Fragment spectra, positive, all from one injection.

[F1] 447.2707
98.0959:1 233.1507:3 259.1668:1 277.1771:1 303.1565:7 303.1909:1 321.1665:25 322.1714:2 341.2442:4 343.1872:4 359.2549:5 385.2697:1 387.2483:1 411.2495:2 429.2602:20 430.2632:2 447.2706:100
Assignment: Ion C24H40NaO6+, likely [M+Na]+ of C24H40O6; structure open. Elutes at 1088 s.
Annotated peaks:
447.2706 C24H40NaO6+ precursor
429.2602 C24H38NaO5+ (loss of H2O)
359.2549 C21H36NaO3+ (loss of C3H4O3)
343.1872 C19H28NaO4+
341.2442 C21H34NaO2+
321.1665 C16H26NaO5+
303.1565 C16H24NaO4+
277.1771 C15H26NaO3+
233.1507 C13H22NaO2+

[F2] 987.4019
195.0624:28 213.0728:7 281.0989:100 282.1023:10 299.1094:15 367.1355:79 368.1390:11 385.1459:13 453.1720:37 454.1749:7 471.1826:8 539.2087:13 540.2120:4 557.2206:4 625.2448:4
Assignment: Ion C44H68NaO23+, likely [M+Na]+ of C44H68O23; structure open. Class: Carboxylic acids and derivatives. Elutes at 1089 s.
Annotated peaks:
471.1826 C20H32NaO11+
453.1720 C20H30NaO10+
385.1459 C16H26NaO9+
367.1355 C16H24NaO8+
299.1094 C12H20NaO7+
281.0989 C12H18NaO6+
213.0728 C8H14NaO5+
195.0624 C8H12NaO4+
Ranked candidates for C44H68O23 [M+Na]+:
CC(O)CC(=O)OC(C)CC(=O)OC(C)CC(=O)OC(C)CC(=O)OC(C)CC(=O)OC(C)CC(=O)OC(C)CC(=O)OC(C)CC(=O)OC(C)CC(=O)OC(C)CC(=O)OC(C)CC(=O)O (in silico): 22%
other: 78%

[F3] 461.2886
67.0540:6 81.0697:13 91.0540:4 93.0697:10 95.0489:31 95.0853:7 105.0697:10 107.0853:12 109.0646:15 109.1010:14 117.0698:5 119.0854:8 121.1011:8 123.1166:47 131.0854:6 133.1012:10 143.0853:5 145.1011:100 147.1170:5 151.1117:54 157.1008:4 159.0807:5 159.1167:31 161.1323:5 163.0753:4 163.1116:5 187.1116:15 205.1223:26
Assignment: Ion formula C27H41O6+; adduct and structure open. Elutes at 1103 s.
Annotated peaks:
205.1223 C13H17O2+
187.1116 C13H15O+
163.1116 C11H15O+
163.0753 C10H11O2+
161.1323 C12H17+
159.1167 C12H15+
159.0807 C11H11O+
157.1008 C12H13+
151.1117 C10H15O+
147.1170 C11H15+
145.1011 C11H13+
143.0853 C11H11+
133.1012 C10H13+
131.0854 C10H11+
123.1166 C9H15+
121.1011 C9H13+
119.0854 C9H11+
117.0698 C9H9+
109.1010 C8H13+
109.0646 C7H9O+
107.0853 C8H11+
105.0697 C8H9+
95.0853 C7H11+
95.0489 C6H7O+
93.0697 C7H9+
91.0540 C7H7+
81.0697 C6H9+
67.0540 C5H7+

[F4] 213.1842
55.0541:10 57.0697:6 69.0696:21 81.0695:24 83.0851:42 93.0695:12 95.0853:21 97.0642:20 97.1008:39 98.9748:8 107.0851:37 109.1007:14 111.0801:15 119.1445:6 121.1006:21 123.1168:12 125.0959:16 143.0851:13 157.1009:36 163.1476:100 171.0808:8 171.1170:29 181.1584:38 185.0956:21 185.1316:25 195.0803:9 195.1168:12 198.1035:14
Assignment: Ion formula C13H25O2+; adduct and structure open. Class: Fatty Acyls. Elutes at 1165 s.
Annotated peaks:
181.1584 C12H21O+ (loss of CH4O)
163.1476 C12H19+ (loss of CH6O2)
125.0959 C8H13O+ (loss of C5H12O)
123.1168 C9H15+ (loss of C4H10O2)
111.0801 C7H11O+
109.1007 C8H13+
107.0851 C8H11+
97.1008 C7H13+
97.0642 C6H9O+
95.0853 C7H11+
93.0695 C7H9+
83.0851 C6H11+
81.0695 C6H9+
69.0696 C5H9+
57.0697 C4H9+
55.0541 C4H7+

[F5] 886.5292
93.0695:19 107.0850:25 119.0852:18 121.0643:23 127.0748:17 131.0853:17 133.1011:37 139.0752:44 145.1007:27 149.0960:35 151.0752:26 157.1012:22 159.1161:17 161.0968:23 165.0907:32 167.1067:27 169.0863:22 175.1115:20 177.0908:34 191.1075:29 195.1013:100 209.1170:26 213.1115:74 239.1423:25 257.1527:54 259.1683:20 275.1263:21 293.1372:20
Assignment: Ion C49H76NO13+, likely [M+NH4]+ of C49H72O13; structure open. Elutes at 1230 s.
Annotated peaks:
293.1372 C16H21O5+
275.1263 C16H19O4+
259.1683 C17H23O2+
257.1527 C17H21O2+
239.1423 C17H19O+
213.1115 C11H17O4+
209.1170 C12H17O3+
195.1013 C11H15O3+
177.0908 C11H13O2+
175.1115 C12H15O+
169.0863 C9H13O3+
167.1067 C10H15O2+
165.0907 C10H13O2+
159.1161 C12H15+
157.1012 C12H13+
151.0752 C9H11O2+
149.0960 C10H13O+
145.1007 C11H13+
139.0752 C8H11O2+
133.1011 C10H13+
131.0853 C10H11+
127.0748 C7H11O2+
121.0643 C8H9O+
119.0852 C9H11+
107.0850 C8H11+
93.0695 C7H9+

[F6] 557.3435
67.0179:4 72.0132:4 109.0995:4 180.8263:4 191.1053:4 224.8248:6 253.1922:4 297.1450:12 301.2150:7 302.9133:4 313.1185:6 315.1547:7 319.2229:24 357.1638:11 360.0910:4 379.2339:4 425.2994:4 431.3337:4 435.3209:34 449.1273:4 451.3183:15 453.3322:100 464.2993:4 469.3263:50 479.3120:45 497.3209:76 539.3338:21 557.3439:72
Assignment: Ion C31H50NaO7+, likely [M+Na]+ of C31H50O7; structure open. Elutes at 1248 s.
Annotated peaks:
557.3439 C31H50NaO7+ precursor
539.3338 C31H48NaO6+ (loss of H2O)
497.3209 C29H46NaO5+ (loss of C2H4O2)
479.3120 C29H44NaO4+ (loss of C2H6O3)
469.3263 C28H46NaO4+ (loss of C3H4O3)
453.3322 C28H46NaO3+
435.3209 C28H44NaO2+
431.3337 C24H47O6+
319.2229 C18H32NaO3+
315.1547 C17H24NaO4+
301.2150 C20H29O2+
297.1450 C17H22NaO3+

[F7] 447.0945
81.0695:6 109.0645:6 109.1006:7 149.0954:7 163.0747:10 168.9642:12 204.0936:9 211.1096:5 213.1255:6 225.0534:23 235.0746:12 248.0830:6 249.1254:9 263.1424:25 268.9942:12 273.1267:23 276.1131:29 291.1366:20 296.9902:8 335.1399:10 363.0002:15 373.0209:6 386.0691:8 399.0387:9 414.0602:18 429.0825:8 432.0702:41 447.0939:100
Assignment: Ion C26H24BrO2+, likely [M+H]+ of C26H23BrO2; structure open. Elutes at 1249 s.
Annotated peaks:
447.0939 C26H24BrO2+ precursor
432.0702 C25H21BrO2+•
429.0825 C26H22BrO+ (loss of H2O)
414.0602 C25H19BrO+•
373.0209 C22H14BrO+ (loss of C4H10O)
363.0002 C20H12BrO2+ (loss of C6H12)
296.9902 C16H10BrO+
291.1366 C20H19O2+
276.1131 C19H16O2+•
273.1267 C20H17O+
268.9942 C15H10Br+
263.1424 C19H19O+
248.0830 C17H12O2+•
235.0746 C16H11O2+
204.0936 C16H12+•
168.9642 C7H6Br+
163.0747 C10H11O2+
149.0954 C10H13O+
109.1006 C8H13+
109.0645 C7H9O+
81.0695 C6H9+

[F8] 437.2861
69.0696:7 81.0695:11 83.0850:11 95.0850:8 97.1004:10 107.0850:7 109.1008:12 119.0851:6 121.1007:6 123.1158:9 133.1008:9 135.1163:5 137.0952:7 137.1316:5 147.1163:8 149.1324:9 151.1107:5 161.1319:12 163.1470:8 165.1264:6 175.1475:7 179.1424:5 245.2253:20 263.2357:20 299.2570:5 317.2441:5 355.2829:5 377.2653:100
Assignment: Ion C23H42NaO6+, likely [M+Na]+ of C23H42O6; structure open. Elutes at 1271 s.
Annotated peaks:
377.2653 C21H38NaO4+ (loss of C2H4O2)
355.2829 C21H39O4+ (loss of C2H3NaO2)
317.2441 C19H34NaO2+
299.2570 C18H35O3+
263.2357 C18H31O+
245.2253 C18H29+
179.1424 C12H19O+
175.1475 C13H19+
165.1264 C11H17O+
163.1470 C12H19+
161.1319 C12H17+
151.1107 C10H15O+
149.1324 C11H17+
147.1163 C11H15+
137.1316 C10H17+
137.0952 C9H13O+
135.1163 C10H15+
133.1008 C10H13+
123.1158 C9H15+
121.1007 C9H13+
119.0851 C9H11+
109.1008 C8H13+
107.0850 C8H11+
97.1004 C7H13+
95.0850 C7H11+
83.0850 C6H11+
81.0695 C6H9+
69.0696 C5H9+

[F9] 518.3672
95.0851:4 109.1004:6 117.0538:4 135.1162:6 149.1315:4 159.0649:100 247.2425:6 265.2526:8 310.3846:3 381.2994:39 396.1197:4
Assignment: Ion C27H52NO8+, likely [M+NH4]+ of C27H48O8; structure open. Elutes at 1287 s.
Annotated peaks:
381.2994 C23H41O4+
265.2526 C18H33O+
159.0649 C7H11O4+
135.1162 C10H15+
117.0538 C5H9O3+
109.1004 C8H13+
95.0851 C7H11+
Ranked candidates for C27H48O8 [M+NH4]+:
2,3-diacetyloxypropyl 12-acetyloxyoctadecanoate, CCCCCCC(CCCCCCCCCCC(=O)OCC(COC(C)=O)OC(C)=O)OC(C)=O: 45%
1,3-diacetyloxypropan-2-yl 12-acetyloxyoctadecanoate, CCCCCCC(CCCCCCCCCCC(=O)OC(COC(C)=O)COC(C)=O)OC(C)=O: 7%
CCCCCCCC(CCCCCCCCCC(=O)OCC(COC(C)=O)OC(C)=O)OC(C)=O: 6%
2,3-diacetyloxypropyl 9-acetyloxyoctadecanoate, CCCCCCCCCC(CCCCCCCC(=O)OCC(COC(C)=O)OC(C)=O)OC(C)=O: 4%
1,3-diacetyloxypropan-2-yl 10-acetyloxyoctadecanoate, CCCCCCCCC(CCCCCCCCC(=O)OC(COC(C)=O)COC(C)=O)OC(C)=O: 3%
other: 35%

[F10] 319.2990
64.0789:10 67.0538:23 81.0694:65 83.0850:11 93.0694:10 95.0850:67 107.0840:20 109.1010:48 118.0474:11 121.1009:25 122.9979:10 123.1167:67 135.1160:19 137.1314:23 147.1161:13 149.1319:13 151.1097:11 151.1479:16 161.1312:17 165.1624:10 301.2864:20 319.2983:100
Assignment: Ion formula C22H39O+; adduct and structure open. Class: Fatty Acyls. Elutes at 1298 s.
Annotated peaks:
319.2983 C22H39O+ precursor
165.1624 C12H21+
161.1312 C12H17+
151.1479 C11H19+
149.1319 C11H17+
147.1161 C11H15+
137.1314 C10H17+
135.1160 C10H15+
123.1167 C9H15+
121.1009 C9H13+
109.1010 C8H13+
95.0850 C7H11+
93.0694 C7H9+
83.0850 C6H11+
81.0694 C6H9+
67.0538 C5H7+

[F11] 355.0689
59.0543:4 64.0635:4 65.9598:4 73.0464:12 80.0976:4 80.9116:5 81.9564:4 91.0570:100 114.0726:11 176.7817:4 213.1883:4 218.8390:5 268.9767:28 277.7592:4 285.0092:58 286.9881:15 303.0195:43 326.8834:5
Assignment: No confident match or formula. Elutes at 1306 s.

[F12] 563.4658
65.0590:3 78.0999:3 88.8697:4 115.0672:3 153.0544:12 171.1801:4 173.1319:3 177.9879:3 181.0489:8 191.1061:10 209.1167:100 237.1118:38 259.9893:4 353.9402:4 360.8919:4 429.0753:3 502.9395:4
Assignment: Ion C35H63O5+, likely [M+H]+ of C35H62O5; structure open. Elutes at 1318 s.
Annotated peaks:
237.1118 C13H17O4+
209.1167 C12H17O3+
191.1061 C12H15O2+
181.0489 C9H9O4+
153.0544 C8H9O3+

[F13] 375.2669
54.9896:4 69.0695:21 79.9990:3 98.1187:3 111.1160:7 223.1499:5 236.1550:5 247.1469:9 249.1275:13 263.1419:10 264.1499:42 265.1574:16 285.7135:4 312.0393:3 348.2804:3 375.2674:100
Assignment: Tentative composition C27H35O+. Elutes at 1344 s.
Annotated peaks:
375.2674 C27H35O+ precursor
265.1574 C19H21O+
264.1499 C19H20O+•
263.1419 C19H19O+
249.1275 C18H17O+
247.1469 C19H19+
236.1550 C18H20+•
111.1160 C8H15+
69.0695 C5H9+

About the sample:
Source given for the study: environmental samples
Acquired on: Q Exactive
Study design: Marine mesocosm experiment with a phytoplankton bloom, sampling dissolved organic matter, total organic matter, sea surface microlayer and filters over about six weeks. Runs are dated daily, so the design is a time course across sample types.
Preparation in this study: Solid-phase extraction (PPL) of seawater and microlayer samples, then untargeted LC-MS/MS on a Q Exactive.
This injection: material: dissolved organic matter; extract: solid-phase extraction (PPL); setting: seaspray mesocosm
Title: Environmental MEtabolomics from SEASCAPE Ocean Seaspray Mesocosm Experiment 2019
